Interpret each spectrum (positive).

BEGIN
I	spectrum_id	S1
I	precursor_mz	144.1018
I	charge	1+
85.065 100 C5H9O+ (C2H5NO lost)
84.081 56 C5H10N+ (C2H4O2 lost)
102.091 49 C5H12NO+ (C2H2O lost)
99.044 32 C5H7O2+ (C2H7N lost)
84.960 22
98.060 16 C5H8NO+ (C2H6O lost)
144.102 12 precursor
71.049 9 C4H7O+ (C3H7NO lost)
120.981 8
127.039 7
116.972 7
102.970 7
85.028 6 C4H5O2+ (C3H9N lost)
84.044 5 C4H6NO+ (C3H8O lost)
126.055 5
98.096 5 C6H12N+ (CH2O2 lost)
END
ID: Composition C7H14NO2+; not identified further. Retention time: 5.8 min.

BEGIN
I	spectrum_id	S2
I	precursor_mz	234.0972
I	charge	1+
86.060 100 C4H8NO+ (C5H8O5 lost)
85.029 23 C4H5O2+ (C5H11NO4 lost)
104.071 10 C4H10NO2+ (C5H6O4 lost)
87.044 8 C4H7O2+ (C5H9NO4 lost)
188.092 7 C8H14NO4+ (CH2O2 lost)
234.096 6 precursor
170.081 4 C8H12NO3+ (CH2O2 + H2O lost)
END
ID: Ion C9H16NO6+, likely [M+H]+ of C9H15NO6; structure open. Retention time: 5.0 min.
Ranked candidates for C9H15NO6 [M+H]+: O=C(O)CCCNC(=O)CCC(O)C(=O)O (in silico): 14%; O=C(O)CCCNC(=O)C(O)CCC(=O)O (in silico): 3%; not listed: 83%

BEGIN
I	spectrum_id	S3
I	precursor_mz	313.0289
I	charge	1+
313.029 100 precursor
295.018 88 C7H13NaO9P+ (H2O lost)
277.008 22
120.966 21
180.088 12
215.053 11 C7H12NaO6+ (H3PO4 lost)
233.063 10 C7H14NaO7+ (HPO3 lost)
162.977 9 C2H5NaO5P+ (C5H10O5 lost)
258.998 7
197.042 6
222.999 6 C4H9NaO7P+ (C3H6O3 lost)
224.046 4
204.987 4
181.091 4
END
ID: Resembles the [M+Na]+ spectrum of Glucose 6-phosphate (O=P(O)(O)OCC1OC(O)C(O)C(O)C1O, m/z 283.0189); the precursor differs by +CH2O. So [M+Na]+ of C7H15O10P. Treat the relationship as a lead only. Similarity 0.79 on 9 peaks. Retention time: 4.4 min.

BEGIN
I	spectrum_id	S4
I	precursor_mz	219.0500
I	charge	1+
159.029 100 C6H7O5+ (C2H4O2 lost)
103.039 65 C4H7O3+ (C4H4O4 lost)
75.044 38 C3H7O2+ (C5H4O5 lost)
71.013 26 C3H3O2+ (C5H8O5 lost)
87.044 17 C4H7O2+ (C4H4O5 lost)
131.034 12 C5H7O4+ (C3H4O3 lost)
219.050 11 precursor
89.024 9 C3H5O3+ (C5H6O4 lost)
187.024 9 C7H7O6+ (CH4O lost)
END
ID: Ion C8H11O7+, likely [M+H]+ of C8H10O7; structure open. Retention time: 5.9 min.

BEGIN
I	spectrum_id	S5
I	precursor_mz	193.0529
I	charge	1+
193.053 100 precursor
120.995 35 C3H5O3S+ (C4H8O lost)
87.026 18 C4H7S+ (C3H6O4 lost)
147.047 13 C6H11O2S+ (CH2O2 lost)
187.928 10
101.023 10 C4H5O3+ (C3H8OS lost)
89.023 9 C3H5O3+ (C4H8OS lost)
93.000 9 C2H5O2S+ (C5H8O2 lost)
105.037 7 C4H9OS+ (C3H4O3 lost)
71.049 6 C4H7O+ (C3H6O3S lost)
129.018 6 C5H5O4+ (C2H8S lost)
175.042 6 C7H11O3S+ (H2O lost)
73.029 6 C3H5O2+ (C4H8O2S lost)
83.013 4 C4H3O2+ (C3H10O2S lost)
188.925 4
74.990 4 C2H3OS+ (C5H10O3 lost)
102.985 3 C3H3O2S+ (C4H10O2 lost)
157.013 3
END
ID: Composition C7H13O4S+; not identified further. This ion alone may not settle the call. Retention time: 4.0 min.

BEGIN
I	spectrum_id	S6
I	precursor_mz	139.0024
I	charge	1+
111.008 100 C5H3O3+ (CO lost)
95.049 28
111.044 27
129.018 26
121.028 11
139.003 8 precursor
93.070 8
83.049 5
115.970 4
END
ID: Composition C6H3O4+; not identified further. Retention time: 5.7 min.
Ranked candidates for C6H6O6 [M+H-2H2O]+: Aconitic acid, O=C(O)C=C(CC(=O)O)C(=O)O: 30%; not listed: 70%

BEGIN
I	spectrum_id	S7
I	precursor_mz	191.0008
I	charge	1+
110.036 100 C6H6O2+•
109.028 22 C6H5O2+ (H2O3S lost)
81.034 15 C5H5O+ (CH2O4S lost)
99.044 12 C5H7O2+ (CO3S lost)
191.001 10 precursor
END
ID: Composition C6H7O5S+; not identified further. May be an in-source fragment. Retention time: 4.9 min.

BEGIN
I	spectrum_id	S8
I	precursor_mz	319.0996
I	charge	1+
319.100 100 precursor
273.094 27 C10H18NaO7+ (CH2O2 lost)
157.047 26 C5H10NaO4+ (C6H10O5 lost)
161.012 11
203.053 8 C6H12NaO6+ (C5H8O3 lost)
185.042 5 C6H10NaO5+ (C5H10O4 lost)
143.002 5
160.013 3
223.013 3
205.002 3
182.008 2
84.960 2
231.998 2
134.996 2
177.007 2
162.992 2
85.028 1 C4H5O2+
173.003 1
END
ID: Ion C11H20NaO9+, likely [M+Na]+ of C11H20O9; structure open. Retention time: 5.2 min.

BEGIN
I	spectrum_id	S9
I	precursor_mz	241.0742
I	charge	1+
85.065 100 C5H9O+ (C3H8O5S lost)
241.074 29 precursor
223.064 22 C8H15O5S+ (H2O lost)
103.075 9 C5H11O2+ (C3H6O4S lost)
135.047 9 C5H11O2S+ (C3H6O4 lost)
120.995 8 C3H5O3S+ (C5H12O3 lost)
END
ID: Ion C8H17O6S+, likely [M+H]+ of C8H16O6S; structure open. Retention time: 3.8 min.

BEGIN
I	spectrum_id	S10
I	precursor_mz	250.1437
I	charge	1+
206.118 100 C12H16NO2+ (C2H4O lost)
250.144 26 precursor
177.078 15 C10H11NO2+•
END
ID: Composition C14H20NO3+; not identified further. Retention time: 4.3 min.

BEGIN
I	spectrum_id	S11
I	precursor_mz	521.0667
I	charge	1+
98.984 100 H4O4P+
127.039 38 C6H7O3+
243.027 18 C6H12O8P+
207.005 16 C6H8O6P+
109.028 15 C6H5O2+
85.029 11 C4H5O2+
225.016 11 C6H10O7P+
81.034 4 C5H5O+
END
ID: Composition C12H27O18P2+; not identified further. Retention time: 4.2 min.
Ranked candidates for C6H13O9P [2M+H]+: Glucose 6-phosphate, O=P(O)(O)OCC1OC(O)C(O)C(O)C1O: 38%; not listed: 62%

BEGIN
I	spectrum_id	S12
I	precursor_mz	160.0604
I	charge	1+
114.055 100 C5H8NO2+ (CH2O2 lost)
160.061 38 precursor
86.060 36 C4H8NO+ (C2H2O3 lost)
END
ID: Composition C6H10NO4+; not identified further. Retention time: 5.6 min.

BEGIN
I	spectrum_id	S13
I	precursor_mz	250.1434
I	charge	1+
206.118 100 C12H16NO2+ (C2H4O lost)
250.144 28 precursor
177.078 14 C10H11NO2+•
END
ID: Composition C14H20NO3+; not identified further. Retention time: 5.8 min.

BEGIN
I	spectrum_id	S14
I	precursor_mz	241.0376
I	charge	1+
103.039 100 C4H7O3+ (C3H6O4S lost)
120.995 46 C3H5O3S+ (C4H8O4 lost)
89.006 21 C3H5OS+ (C4H8O6 lost)
85.028 18 C4H5O2+ (C3H8O5S lost)
195.032 17 C6H11O5S+ (CH2O2 lost)
241.037 16 precursor
177.022 8 C6H9O4S+ (CH2O2 + H2O lost)
105.001 7 C3H5O2S+ (C4H8O5 lost)
93.000 6 C2H5O2S+ (C5H8O5 lost)
152.042 5
END
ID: Ion C7H13O7S+, likely [M+H]+ of C7H12O7S; structure open. Retention time: 5.6 min.
Ranked candidates for C7H12O7S [M+H]+: O=C(O)C(O)CCS(=O)CC(O)C(=O)O (in silico): 10%; not listed: 90%

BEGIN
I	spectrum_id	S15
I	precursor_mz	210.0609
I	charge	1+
129.018 100 C5H5O4+ (CH7NO3 lost)
157.013 52 C6H5O5+ (2 H2O + NH3 lost)
86.060 46
108.914 36
126.924 27
147.029 27 C5H7O5+ (CH5NO2 lost)
139.003 24
90.904 14
105.018 11 C3H5O4+ (C3H7NO3 lost)
151.022 11
183.959 10
85.028 10 C4H5O2+ (C2H7NO5 lost)
190.907 6
END
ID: Composition C6H12NO7+; not identified further. Retention time: 5.5 min.

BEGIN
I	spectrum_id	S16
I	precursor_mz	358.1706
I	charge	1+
85.029 100 C4H5O2+
73.029 70 C3H5O2+
145.050 59 C6H9O4+
97.028 58 C5H5O2+
127.039 38 C6H7O3+
151.096 32 C6H15O4+
115.039 31 C5H7O3+
133.049 27 C5H9O4+
176.992 24
177.996 15
89.060 12 C4H9O2+
266.012 11
163.061 10 C6H11O5+ (C7H17NO5 lost)
109.029 10 C6H5O2+
204.056 10
259.080 9 C11H15O7+ (C2H13NO3 lost)
195.003 8
91.039 7 C3H7O3+
END
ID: Ion C13H28NO10+, likely [M+NH4]+ of C13H24O10; structure open. Class: Organooxygen compounds. Retention time: 3.9 min.
Ranked candidates for C13H24O10 [M+NH4]+: Gaultherioside, CCOC1OC(COC2OCC(O)C(O)C2O)C(O)C(O)C1O: 56%; CCOC1OCC(O)C(O)C1OC1OC(CO)C(O)C(O)C1O: 4%; not listed: 40%

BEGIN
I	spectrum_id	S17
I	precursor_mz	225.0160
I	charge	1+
127.039 100 C6H7O3+ (H3PO4 lost)
109.028 26 C6H5O2+ (H5O5P lost)
81.034 12 C5H5O+ (CH5O6P lost)
99.044 11 C5H7O2+ (CH3O5P lost)
98.984 10
93.070 6
END
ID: Level 3: related to the [M+H-2H2O]+ ion of Glucosamine 6-phosphate, NC1C(O)OC(COP(=O)(O)O)C(O)C1O, with +O -HN (+0.9840 Da). That gives C6H10O7P+. The link is tentative. Retention time: 4.2 min.

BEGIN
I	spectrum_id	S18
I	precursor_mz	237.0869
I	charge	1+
146.060 100 C9H8NO+ (C2H5NO3 lost)
136.076 77 C8H10NO+ (C3H3NO3 lost)
174.055 66 C10H8NO2+ (CH5NO2 lost)
192.066 59 C10H10NO3+ (CH3NO lost)
94.065 40 C6H8N+ (C5H5NO4 lost)
118.065 33 C8H8N+ (C3H5NO4 lost)
150.055 24 C8H8NO2+ (C3H5NO2 lost)
202.050 23 C11H8NO3+ (H2O + NH3 lost)
132.987 17
220.061 16 C11H10NO4+ (NH3 lost)
164.071 15 C9H10NO2+ (C2H3NO2 lost)
120.044 14 C7H6NO+ (C4H7NO3 lost)
99.008 12 C4H3O3+ (C7H10N2O lost)
132.044 9 C8H6NO+ (C3H7NO3 lost)
104.049 8 C7H6N+ (C4H7NO4 lost)
74.024 5 C2H4NO2+ (C9H9NO2 lost)
237.088 5 precursor
190.993 4
END
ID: Neutral formula C11H12N2O4 ([M+H]+); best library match Formylkynurenine, SMILES NC(CC(=O)c1ccccc1NC=O)C(=O)O. Retention time: 5.0 min.

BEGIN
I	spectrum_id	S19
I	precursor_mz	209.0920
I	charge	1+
94.065 100 C6H8N+ (C4H5NO3 lost)
146.060 77 C9H8NO+ (CH5NO2 lost)
192.066 45 C10H10NO3+ (NH3 lost)
136.076 40 C8H10NO+ (C2H3NO2 lost)
174.055 40 C10H8NO2+ (H2O + NH3 lost)
120.044 31 C7H6NO+ (C3H7NO2 lost)
150.055 28 C8H8NO2+ (C2H5NO lost)
118.065 27 C8H8N+ (C2H5NO3 lost)
203.938 24
74.024 15 C2H4NO2+ (C8H9NO lost)
99.008 13 C4H3O3+ (C6H10N2 lost)
132.045 12 C8H6NO+ (C2H7NO2 lost)
104.049 9 C7H6N+ (C3H7NO3 lost)
164.070 8 C9H10NO2+ (CH3NO lost)
163.087 8 C9H11N2O+ (CH2O2 lost)
85.028 8
185.928 6
180.064 5
END
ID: Level 2: Kynurenine | C10H12N2O3 | [M+H]+ | C(C(=O)c1ccccc1N)C(N)C(=O)O. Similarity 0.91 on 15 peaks. Retention time: 4.0 min.

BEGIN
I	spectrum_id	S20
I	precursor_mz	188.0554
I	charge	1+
142.050 100 C6H8NO3+ (CH2O2 lost)
114.055 36 C5H8NO2+ (C2H2O3 lost)
170.045 22 C7H8NO4+ (H2O lost)
102.055 11 C4H8NO2+ (C3H2O3 lost)
84.045 5 C4H6NO+ (C3H4O4 lost)
END
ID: Composition C7H10NO5+; not identified further. Class: Carboxylic acids and derivatives. Retention time: 4.4 min.
Ranked candidates for C7H9NO5 [M+H]+: Macpca, O=C(O)CC(=O)NC1(C(=O)O)CC1: 22%; not listed: 78%

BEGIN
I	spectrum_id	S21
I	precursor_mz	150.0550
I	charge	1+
150.055 100 precursor
94.065 59 C6H8N+ (C2O2 lost)
122.060 35 C7H8NO+ (CO lost)
106.065 18 C7H8N+ (CO2 lost)
122.020 4
95.049 3 C6H7O+ (C2HNO lost)
END
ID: Composition C8H8NO2+; not identified further. Retention time: 4.6 min.

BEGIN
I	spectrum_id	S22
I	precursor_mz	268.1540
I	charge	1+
206.118 100 C12H16NO2+ (C2H6O2 lost)
268.154 23 precursor
250.144 16 C14H20NO3+ (H2O lost)
136.062 14
177.079 12 C10H11NO2+•
END
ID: Tentative composition C14H22NO4+. Retention time: 4.3 min.

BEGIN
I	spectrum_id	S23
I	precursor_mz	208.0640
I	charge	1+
86.060 100 C4H8NO+ (C3H6O3S lost)
103.021 48 C4H7OS+ (C3H7NO3 lost)
149.027 48 C5H9O3S+ (C2H5NO lost)
162.058 16 C6H12NO2S+ (CH2O2 lost)
118.032 13 C4H8NOS+ (C3H6O3 lost)
120.995 10 C3H5O3S+ (C4H9NO lost)
102.037 9 C4H8NS+ (C3H6O4 lost)
208.062 6 precursor
149.059 5
120.048 4 C4H10NOS+ (C3H4O3 lost)
END
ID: Ion C7H14NO4S+, likely [M+H]+ of C7H13NO4S; structure open. Retention time: 5.4 min.
Ranked candidates for C7H13NO4S [M+H]+: CC(=O)NCCSCC(O)C(=O)O (in silico): 17%; S-(2-Hydroxyethyl)-N-acetyl-cysteine, CC(=O)NC(CSCCO)C(=O)O: 4%; not listed: 79%

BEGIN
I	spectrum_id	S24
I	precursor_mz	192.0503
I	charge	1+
146.045 100 C5H8NO4+ (CH2O2 lost)
174.040 58 C6H8NO5+ (H2O lost)
128.034 40 C5H6NO3+ (CH2O2 + H2O lost)
88.039 40 C3H6NO2+ (C3H4O4 lost)
146.060 28
132.029 25 C4H6NO4+ (C2H4O2 lost)
86.024 21 C3H4NO2+ (C3H6O4 lost)
106.050 20 C3H8NO3+ (C3H2O3 lost)
184.956 17
133.065 12
174.055 11
87.008 11 C3H3O3+ (C3H7NO3 lost)
156.029 10 C6H6NO4+ (2 H2O lost)
100.039 8 C4H6NO2+ (C2H4O4 lost)
150.055 8
105.070 8
166.946 6
164.071 6
END
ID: Composition C6H10NO6+; not identified further. Class: Carboxylic acids and derivatives. Retention time: 4.7 min.

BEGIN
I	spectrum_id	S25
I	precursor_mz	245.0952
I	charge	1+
124.076 100 C7H10NO+ (C3H7NO2S lost)
156.048 13 C7H10NOS+ (C3H7NO2 lost)
96.081 11 C6H10N+ (C4H7NO3S lost)
245.096 8 precursor
199.090 8 C9H15N2OS+ (CH2O2 lost)
END
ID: Ion C10H17N2O3S+, likely [M+H]+ of C10H16N2O3S; structure open. Class: Carboxylic acids and derivatives. Retention time: 5.1 min.
Ranked candidates for C10H16N2O3S [M+H]+: NC(CSC1CC(=O)N2CCCC12)C(=O)O (in silico): 16%; CCC(C)(O)C(=CC#N)SCC(N)C(=O)O: 3%; not listed: 81%

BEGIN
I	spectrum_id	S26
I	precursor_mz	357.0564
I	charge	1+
357.054 100 precursor
176.992 73 C3H7NaO5P+ (C6H12O6 lost)
203.053 29 C6H12NaO6+ (C3H7O5P lost)
265.008 27 C6H11NaO8P+ (C3H8O3 lost)
195.003 20 C3H9NaO6P+ (C6H10O5 lost)
283.019 9 C6H13NaO9P+ (C3H6O2 lost)
115.037 5 C3H8NaO3+
301.014 4
END
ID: Ion C9H19NaO11P+, likely [M+Na]+ of C9H19O11P; structure open. Retention time: 3.8 min.
Ranked candidates for C9H19O11P [M+Na]+: Glycerylphosphoinositol, O=P(O)(OCC(O)CO)OC1C(O)C(O)C(O)C(O)C1O: 40%; O=P(O)(OC(CO)CO)OC1C(O)C(O)C(O)C(O)C1O (in silico): 5%; O=P(O)(OCC(O)CO)OC1OC(CO)C(O)C(O)C1O: 4%; not listed: 51%

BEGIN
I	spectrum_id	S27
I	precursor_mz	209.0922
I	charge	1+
94.065 100 C6H8N+ (C4H5NO3 lost)
146.060 83 C9H8NO+ (CH5NO2 lost)
203.939 68
192.066 44 C10H10NO3+ (NH3 lost)
136.076 43 C8H10NO+ (C2H3NO2 lost)
174.055 38 C10H8NO2+ (H2O + NH3 lost)
120.044 30 C7H6NO+ (C3H7NO2 lost)
150.055 30 C8H8NO2+ (C2H5NO lost)
118.065 28 C8H8N+ (C2H5NO3 lost)
185.928 22
74.024 20 C2H4NO2+ (C8H9NO lost)
99.008 13 C4H3O3+ (C6H10N2 lost)
132.045 13 C8H6NO+ (C2H7NO2 lost)
180.065 12
163.087 9 C9H11N2O+ (CH2O2 lost)
104.049 8 C7H6N+ (C3H7NO3 lost)
164.071 8 C9H10NO2+ (CH3NO lost)
186.937 6
END
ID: [M+H]+, C10H12N2O3, Nc1ccccc1C(=O)CC(N)C(=O)O, Kynurenine [level 2] Isomers are not excluded. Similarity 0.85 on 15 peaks. Retention time: 3.5 min.

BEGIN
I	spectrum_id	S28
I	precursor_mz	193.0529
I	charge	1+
193.053 100 precursor
120.995 44 C3H5O3S+ (C4H8O lost)
147.047 17 C6H11O2S+ (CH2O2 lost)
105.033 16 C7H5O+ (H8O3S lost)
87.026 14 C4H7S+ (C3H6O4 lost)
176.107 12
89.023 10 C3H5O3+ (C4H8OS lost)
93.001 10 C2H5O2S+ (C5H8O2 lost)
175.043 6 C7H11O3S+ (H2O lost)
73.029 6 C3H5O2+ (C4H8O2S lost)
172.953 5
74.990 5 C2H3OS+ (C5H10O3 lost)
102.985 5 C3H3O2S+ (C4H10O2 lost)
121.032 4 C4H9O2S+ (C3H4O2 lost)
72.081 3
85.011 2 C4H5S+ (C3H8O4 lost)
104.029 2
148.075 2
END
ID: Composition C7H13O4S+; not identified further. This ion alone may not settle the call. Retention time: 4.8 min.

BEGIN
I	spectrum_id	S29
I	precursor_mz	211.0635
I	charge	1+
120.995 100 C3H5O3S+ (C4H10O2 lost)
193.053 86 C7H13O4S+ (H2O lost)
105.037 37 C4H9OS+ (C3H6O4 lost)
211.064 30 precursor
147.047 21 C6H11O2S+ (CH2O2 + H2O lost)
87.026 19 C4H7S+ (C3H8O5 lost)
93.001 19 C2H5O2S+ (C5H10O3 lost)
89.023 16 C3H5O3+ (C4H10O2S lost)
73.029 13 C3H5O2+ (C4H10O3S lost)
74.990 10 C2H3OS+ (C5H12O4 lost)
121.032 10 C4H9O2S+ (C3H6O3 lost)
205.927 9
187.916 9
102.985 8 C3H3O2S+ (C4H12O3 lost)
165.111 5
175.042 5 C7H11O3S+ (2 H2O lost)
END
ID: Ion C7H15O5S+, likely [M+H]+ of C7H14O5S; structure open. Retention time: 4.4 min.

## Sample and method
Sample origin: Solanum lycopersicum
Acquired on: Q Exactive
Preparation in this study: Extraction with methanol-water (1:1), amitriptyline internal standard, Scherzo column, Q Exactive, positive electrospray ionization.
Sample metadata: time: 3 days post planting; method: Scherzo column, positive ESI, Q Exactive; material: Seedling; extract: methanol-water (1:1)
Dataset: Tomato Endophyte Positive Mode
Tags: Tomato, Endophyte
